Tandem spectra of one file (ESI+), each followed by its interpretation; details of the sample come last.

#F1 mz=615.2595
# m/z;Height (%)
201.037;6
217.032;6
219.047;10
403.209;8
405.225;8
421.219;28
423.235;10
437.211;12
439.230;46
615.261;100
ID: Best formula C27H32F2N10O5 as [M+H]+; not identified further. Retention time: 3.8 min.

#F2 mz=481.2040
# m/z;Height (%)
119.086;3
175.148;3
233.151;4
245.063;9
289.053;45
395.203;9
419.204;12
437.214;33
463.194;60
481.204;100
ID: Likely formula C22H34O10 ([M+Na]+, ion C22H34NaO10+). Retention time: 3.8 min.
Peaks: 481.204 C22H34NaO10+ precursor; 463.194 C22H32NaO9+; 437.214 C21H34NaO8+; 419.204 C21H32NaO7+; 395.203 C19H32NaO7+; 289.053 C9H14NaO9+; 245.063 C8H14NaO7+; 233.151 C13H22NaO2+; 175.148 C13H19+; 119.086 C9H11+
Chance of each structure for C22H34O10 [M+Na]+: CC1=CC(O)CC(C)(C)C1C=CC(C)OC1OC(COC(=O)CC(=O)O)C(O)C(O)C1O (in silico), p=10%; CC1=C(C=CC(C)O)C(C)(C)CC(OC2OC(COC(=O)CC(=O)O)C(O)C(O)C2O)C1 (in silico), p=4%; something else, p=86%

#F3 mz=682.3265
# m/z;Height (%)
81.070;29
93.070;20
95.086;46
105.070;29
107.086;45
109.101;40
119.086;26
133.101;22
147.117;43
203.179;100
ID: Likely formula C30H48O16 ([M+NH4]+, ion C30H52NO16+). Retention time: 3.8 min.
Peaks: 203.179 C15H23+; 147.117 C11H15+; 133.101 C10H13+; 119.086 C9H11+; 109.101 C8H13+; 107.086 C8H11+; 105.070 C8H9+; 95.086 C7H11+; 93.070 C7H9+; 81.070 C6H9+

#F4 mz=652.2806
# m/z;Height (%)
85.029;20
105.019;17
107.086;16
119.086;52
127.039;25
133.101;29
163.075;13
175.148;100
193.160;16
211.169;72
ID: Likely formula C28H42O16 ([M+NH4]+, ion C28H46NO16+). Retention time: 3.8 min.
Peaks: 211.169 C13H23O2+; 193.160 C13H21O+; 175.148 C13H19+; 163.075 C10H11O2+; 133.101 C10H13+; 127.039 C6H7O3+; 119.086 C9H11+; 107.086 C8H11+; 105.019 C3H5O4+; 85.029 C4H5O2+

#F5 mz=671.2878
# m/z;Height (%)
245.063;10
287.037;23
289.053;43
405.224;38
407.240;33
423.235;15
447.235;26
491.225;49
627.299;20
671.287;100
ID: Likely formula C30H48O15 ([M+Na]+, ion C30H48NaO15+). Retention time: 3.8 min.
Peaks: 671.287 C30H48NaO15+ precursor; 627.299 C29H48NaO13+; 491.225 C24H36NaO9+; 447.235 C23H36NaO7+; 423.235 C21H36NaO7+; 407.240 C21H36NaO6+; 405.224 C21H34NaO6+; 289.053 C9H14NaO9+; 287.037 C9H12NaO9+; 245.063 C8H14NaO7+

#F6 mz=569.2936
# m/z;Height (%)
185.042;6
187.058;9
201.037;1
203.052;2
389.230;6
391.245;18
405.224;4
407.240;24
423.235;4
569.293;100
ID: Likely formula C27H46O11 ([M+Na]+, ion C27H46NaO11+). Retention time: 3.8 min.
Peaks: 569.293 C27H46NaO11+ precursor; 423.235 C21H36NaO7+; 407.240 C21H36NaO6+; 405.224 C21H34NaO6+; 391.245 C21H36NaO5+; 389.230 C21H34NaO5+; 203.052 C6H12NaO6+; 201.037 C6H10NaO6+; 187.058 C6H12NaO5+; 185.042 C6H10NaO5+

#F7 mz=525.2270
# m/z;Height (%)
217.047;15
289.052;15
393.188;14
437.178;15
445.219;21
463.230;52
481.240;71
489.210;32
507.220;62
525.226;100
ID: Unassigned. Retention time: 3.9 min.

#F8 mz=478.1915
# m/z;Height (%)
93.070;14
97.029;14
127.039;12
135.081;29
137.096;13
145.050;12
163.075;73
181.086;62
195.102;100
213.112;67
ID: Likely formula C20H28O12 ([M+NH4]+, ion C20H32NO12+). Retention time: 4.0 min.
Peaks: 213.112 C11H17O4+; 195.102 C11H15O3+; 181.086 C10H13O3+; 163.075 C10H11O2+; 145.050 C6H9O4+; 137.096 C9H13O+; 135.081 C9H11O+; 127.039 C6H7O3+; 97.029 C5H5O2+; 93.070 C7H9+
Chance of each structure for C20H28O12 [M+NH4]+: COC(=O)C1=COC(OC2OC(COC(=O)CC(=O)O)C(O)C(O)C2O)C2C(C)CCC12 (in silico), p=22%; something else, p=78%

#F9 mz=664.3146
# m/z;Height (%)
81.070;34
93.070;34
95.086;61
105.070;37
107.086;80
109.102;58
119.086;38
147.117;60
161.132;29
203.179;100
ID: Likely formula C30H46O15 ([M+NH4]+, ion C30H50NO15+). Retention time: 4.0 min.
Peaks: 203.179 C15H23+; 161.132 C12H17+; 147.117 C11H15+; 119.086 C9H11+; 109.102 C8H13+; 107.086 C8H11+; 105.070 C8H9+; 95.086 C7H11+; 93.070 C7H9+; 81.070 C6H9+

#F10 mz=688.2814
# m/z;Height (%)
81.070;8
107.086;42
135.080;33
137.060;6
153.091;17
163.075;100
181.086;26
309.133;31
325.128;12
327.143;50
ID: Likely formula C31H42O16 ([M+NH4]+, ion C31H46NO16+). Retention time: 4.0 min.
Peaks: 327.143 C16H23O7+; 325.128 C16H21O7+; 309.133 C16H21O6+; 181.086 C10H13O3+; 163.075 C10H11O2+; 153.091 C9H13O2+; 137.060 C8H9O2+; 135.080 C9H11O+; 107.086 C8H11+; 81.070 C6H9+

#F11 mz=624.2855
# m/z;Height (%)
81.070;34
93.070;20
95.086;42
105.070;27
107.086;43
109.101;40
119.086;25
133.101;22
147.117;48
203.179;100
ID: Likely formula C27H42O15 ([M+NH4]+, ion C27H46NO15+). Retention time: 4.1 min.
Peaks: 203.179 C15H23+; 147.117 C11H15+; 133.101 C10H13+; 119.086 C9H11+; 109.101 C8H13+; 107.086 C8H11+; 105.070 C8H9+; 95.086 C7H11+; 93.070 C7H9+; 81.070 C6H9+

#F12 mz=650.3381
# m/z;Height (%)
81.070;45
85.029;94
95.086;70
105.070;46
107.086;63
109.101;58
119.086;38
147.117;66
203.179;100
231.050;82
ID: Likely formula C30H48O14 ([M+NH4]+, ion C30H52NO14+). Likely class: Prenol lipids. Retention time: 4.1 min.
Peaks: 231.050 C9H11O7+; 203.179 C15H23+; 147.117 C11H15+; 119.086 C9H11+; 109.101 C8H13+; 107.086 C8H11+; 105.070 C8H9+; 95.086 C7H11+; 85.029 C4H5O2+; 81.070 C6H9+

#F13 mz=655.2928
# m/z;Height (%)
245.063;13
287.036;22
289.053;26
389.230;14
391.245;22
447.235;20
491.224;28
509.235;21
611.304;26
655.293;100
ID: Likely formula C30H48O14 ([M+Na]+, ion C30H48NaO14+). Retention time: 4.1 min.
Peaks: 655.293 C30H48NaO14+ precursor; 611.304 C29H48NaO12+; 509.235 C24H38NaO10+; 491.224 C24H36NaO9+; 447.235 C23H36NaO7+; 391.245 C21H36NaO5+; 389.230 C21H34NaO5+; 289.053 C9H14NaO9+; 245.063 C8H14NaO7+

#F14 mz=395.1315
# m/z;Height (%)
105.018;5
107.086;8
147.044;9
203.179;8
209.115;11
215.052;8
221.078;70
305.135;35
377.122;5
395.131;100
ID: Likely formula C17H24O9 ([M+Na]+, ion C17H24NaO9+). Retention time: 4.1 min.
Peaks: 395.131 C17H24NaO9+ precursor; 377.122 C17H22NaO8+; 305.135 C15H22NaO5+; 221.078 C10H14NaO4+; 215.052 C7H12NaO6+; 209.115 C10H18NaO3+; 147.044 C9H7O2+; 107.086 C8H11+; 105.018 C3H5O4+

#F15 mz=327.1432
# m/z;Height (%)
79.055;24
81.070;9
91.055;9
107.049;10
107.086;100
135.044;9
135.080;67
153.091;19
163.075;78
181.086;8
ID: The ion is C16H23O7+. Retention time: 4.1 min.
Peaks: 181.086 C10H13O3+; 163.075 C10H11O2+; 153.091 C9H13O2+; 135.080 C9H11O+; 135.044 C8H7O2+; 107.086 C8H11+; 107.049 C7H7O+; 91.055 C7H7+; 81.070 C6H9+; 79.055 C6H7+

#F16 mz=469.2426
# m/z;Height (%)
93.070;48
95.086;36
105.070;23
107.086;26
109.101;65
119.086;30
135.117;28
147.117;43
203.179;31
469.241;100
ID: Best ion formula, uncertain: C24H37O9+. This ion alone may not settle the call. Retention time: 4.2 min.
Peaks: 469.241 C24H37O9+ precursor; 203.179 C15H23+; 147.117 C11H15+; 135.117 C10H15+; 119.086 C9H11+; 109.101 C8H13+; 107.086 C8H11+; 105.070 C8H9+; 95.086 C7H11+; 93.070 C7H9+

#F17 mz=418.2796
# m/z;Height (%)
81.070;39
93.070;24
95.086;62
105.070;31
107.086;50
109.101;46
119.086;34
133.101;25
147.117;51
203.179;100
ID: Likely formula C21H36O7 ([M+NH4]+, ion C21H40NO7+). Likely class: Prenol lipids. Retention time: 4.2 min.
Peaks: 203.179 C15H23+; 147.117 C11H15+; 133.101 C10H13+; 119.086 C9H11+; 109.101 C8H13+; 107.086 C8H11+; 105.070 C8H9+; 95.086 C7H11+; 93.070 C7H9+; 81.070 C6H9+

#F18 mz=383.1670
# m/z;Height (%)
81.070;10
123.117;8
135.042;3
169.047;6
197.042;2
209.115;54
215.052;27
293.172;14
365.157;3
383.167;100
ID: Likely formula C17H28O8 ([M+Na]+, ion C17H28NaO8+). Retention time: 4.3 min.
Peaks: 383.167 C17H28NaO8+ precursor; 365.157 C17H26NaO7+; 293.172 C15H26NaO4+; 215.052 C7H12NaO6+; 209.115 C10H18NaO3+; 197.042 C7H10NaO5+; 169.047 C6H10NaO4+; 135.042 C6H8NaO2+; 123.117 C9H15+; 81.070 C6H9+

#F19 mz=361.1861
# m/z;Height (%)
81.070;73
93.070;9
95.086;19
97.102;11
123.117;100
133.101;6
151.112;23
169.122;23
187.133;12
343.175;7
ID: Likely formula C17H28O8 ([M+H]+, ion C17H29O8+). Retention time: 4.3 min.
Peaks: 343.175 C17H27O7+; 187.133 C10H19O3+; 169.122 C10H17O2+; 151.112 C10H15O+; 133.101 C10H13+; 123.117 C9H15+; 97.102 C7H13+; 95.086 C7H11+; 93.070 C7H9+; 81.070 C6H9+

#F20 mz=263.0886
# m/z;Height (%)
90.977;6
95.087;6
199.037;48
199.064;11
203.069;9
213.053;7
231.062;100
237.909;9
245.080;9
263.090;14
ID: The ion is C12H16NaO5+. This ion alone may not settle the call. Retention time: 4.5 min.
Peaks: 263.090 C12H16NaO5+ precursor; 231.062 C11H12NaO4+; 203.069 C10H12NaO3+; 95.087 C7H11+

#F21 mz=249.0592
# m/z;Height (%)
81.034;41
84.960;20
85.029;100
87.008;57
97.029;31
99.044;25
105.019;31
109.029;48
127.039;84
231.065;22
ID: The ion is C9H13O8+. Retention time: 4.5 min.
Peaks: 127.039 C6H7O3+; 109.029 C6H5O2+; 105.019 C3H5O4+; 99.044 C5H7O2+; 97.029 C5H5O2+; 87.008 C3H3O3+; 85.029 C4H5O2+; 81.034 C5H5O+
Chance of each structure: O=C(O)CC(=O)OCC1OC(O)C(O)C(O)C1O as [M+H-H2O]+, p=21%; O=C1CC(=O)OC2C(O)C(O)OC(CO1)C2O as [M+H]+, p=3%; something else, p=76%

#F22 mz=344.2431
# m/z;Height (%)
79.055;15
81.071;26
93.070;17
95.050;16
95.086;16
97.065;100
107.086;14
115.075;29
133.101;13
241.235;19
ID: Likely formula C18H30O5 ([M+NH4]+, ion C18H34NO5+). Retention time: 4.6 min.
Peaks: 133.101 C10H13+; 115.075 C6H11O2+; 107.086 C8H11+; 97.065 C6H9O+; 95.086 C7H11+; 95.050 C6H7O+; 93.070 C7H9+; 81.071 C6H9+; 79.055 C6H7+

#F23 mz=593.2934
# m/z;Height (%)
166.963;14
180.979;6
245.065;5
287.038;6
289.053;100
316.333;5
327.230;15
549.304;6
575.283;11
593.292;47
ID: Likely formula C29H46O11 ([M+Na]+, ion C29H46NaO11+). Retention time: 4.6 min.
Peaks: 593.292 C29H46NaO11+ precursor; 575.283 C29H44NaO10+; 549.304 C28H46NaO9+; 327.230 C20H32NaO2+; 289.053 C9H14NaO9+; 287.038 C9H12NaO9+; 245.065 C10H13O7+

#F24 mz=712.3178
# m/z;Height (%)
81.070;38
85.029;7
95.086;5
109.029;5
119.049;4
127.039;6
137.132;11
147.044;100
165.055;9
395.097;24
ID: Likely formula C34H46O15 ([M+NH4]+, ion C34H50NO15+). Retention time: 4.6 min.
Peaks: 395.097 C18H19O10+; 165.055 C9H9O3+; 147.044 C9H7O2+; 137.132 C10H17+; 127.039 C6H7O3+; 119.049 C8H7O+; 109.029 C6H5O2+; 95.086 C7H11+; 85.029 C4H5O2+; 81.070 C6H9+

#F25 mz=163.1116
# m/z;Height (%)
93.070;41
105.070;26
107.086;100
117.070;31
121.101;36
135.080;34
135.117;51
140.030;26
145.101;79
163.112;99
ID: The ion is C11H15O+. Retention time: 4.7 min.
Peaks: 163.112 C11H15O+ precursor; 145.101 C11H13+; 135.117 C10H15+; 135.080 C9H11O+; 121.101 C9H13+; 117.070 C9H9+; 107.086 C8H11+; 105.070 C8H9+; 93.070 C7H9+

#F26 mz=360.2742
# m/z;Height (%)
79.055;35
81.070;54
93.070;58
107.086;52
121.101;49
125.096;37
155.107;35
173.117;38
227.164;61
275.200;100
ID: The ion is C19H38NO5+. Retention time: 4.7 min.
Peaks: 275.200 C18H27O2+; 227.164 C13H23O3+; 173.117 C9H17O3+; 155.107 C9H15O2+; 125.096 C8H13O+; 121.101 C9H13+; 107.086 C8H11+; 93.070 C7H9+; 81.070 C6H9+; 79.055 C6H7+

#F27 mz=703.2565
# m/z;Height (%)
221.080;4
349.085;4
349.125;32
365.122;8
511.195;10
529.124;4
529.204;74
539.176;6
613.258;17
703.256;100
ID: Likely formula C33H44O15 ([M+Na]+, ion C33H44NaO15+). Retention time: 4.7 min.
Peaks: 703.256 C33H44NaO15+ precursor; 529.204 C26H34NaO10+; 365.122 C16H22NaO8+; 349.125 C16H22NaO7+; 349.085 C24H13O3+

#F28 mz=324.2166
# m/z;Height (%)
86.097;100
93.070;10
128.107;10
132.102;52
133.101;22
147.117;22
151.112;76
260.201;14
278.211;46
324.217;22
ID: Putatively JA-L-Ile (C18H29NO4, [M+H]+): C(=O)(CC1CCC(=O)C1CC=CCC)NC(C(=O)O)C(C)CC Isomers are not excluded. Retention time: 4.8 min.
Peaks: 324.217 C18H30NO4+ precursor; 278.211 C17H28NO2+; 260.201 C17H26NO+; 151.112 C10H15O+; 147.117 C11H15+; 133.101 C10H13+; 132.102 C6H14NO2+; 128.107 C7H14NO+; 93.070 C7H9+; 86.097 C5H12N+

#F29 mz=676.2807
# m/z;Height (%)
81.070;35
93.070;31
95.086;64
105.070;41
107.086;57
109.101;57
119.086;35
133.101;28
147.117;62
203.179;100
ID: Likely formula C30H42O16 ([M+NH4]+, ion C30H46NO16+). Retention time: 5.0 min.
Peaks: 203.179 C15H23+; 147.117 C11H15+; 133.101 C10H13+; 119.086 C9H11+; 109.101 C8H13+; 107.086 C8H11+; 105.070 C8H9+; 95.086 C7H11+; 93.070 C7H9+; 81.070 C6H9+

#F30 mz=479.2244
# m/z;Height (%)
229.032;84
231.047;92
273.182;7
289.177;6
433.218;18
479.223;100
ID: Likely formula C23H36O9 ([M+Na]+, ion C23H36NaO9+). Retention time: 5.0 min.
Peaks: 479.223 C23H36NaO9+ precursor; 289.177 C16H26NaO3+; 273.182 C16H26NaO2+; 231.047 C7H12NaO7+; 229.032 C7H10NaO7+

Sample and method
Species: Stachytarpheta cayennensis
Mass spectrometer: Q Exactive
Latitude and longitude as deposited: 21.64 N, 158.05 W
Material: plant
Extract: methanol-water (4:1)
Method: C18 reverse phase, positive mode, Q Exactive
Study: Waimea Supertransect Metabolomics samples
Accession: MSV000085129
